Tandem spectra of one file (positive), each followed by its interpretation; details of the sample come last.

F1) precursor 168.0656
strong (>30%): 94.0651 [C6H8N+ (loss of C2H2O3)] 122.0599 [C7H8NO+ (loss of CH2O2)] 150.0547 [C8H8NO2+ (loss of H2O)] 168.0652 [precursor]
medium (5-30%): 67.0542 [C5H7+] 106.0651 [C7H8N+ (loss of CH2O3)]
weak (<5%): 151.0580
Annotation: The ion is C8H10NO3+. Confidence 1.00. Observed at 1.4 min.

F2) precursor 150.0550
strong (>30%): 94.0651 [C6H8N+ (loss of C2O2)] 122.0598 [C7H8NO+ (loss of CO)] 150.0547 [precursor]
medium (5-30%): 65.0384 [C5H5+ (loss of C3H3NO2)] 67.0541 [C5H7+ (loss of C3HNO2)] 79.0541 [C6H7+ (loss of C2HNO2)] 95.0489 [C6H7O+ (loss of C2HNO)] 106.0651 [C7H8N+ (loss of CO2)]
weak (<5%): 93.0568 138.0966
Annotation: The ion is C8H8NO2+. Confidence 1.00. Observed at 1.4 min.

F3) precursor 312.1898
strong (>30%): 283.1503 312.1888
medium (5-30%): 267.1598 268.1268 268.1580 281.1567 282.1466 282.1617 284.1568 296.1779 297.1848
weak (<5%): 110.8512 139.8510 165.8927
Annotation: No annotation. Observed at 1.4 min.

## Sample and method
Mass spectrometer: Thermo Fusion
Run type: standard
Material: metabolite standards
Method: positive ion mode
Title: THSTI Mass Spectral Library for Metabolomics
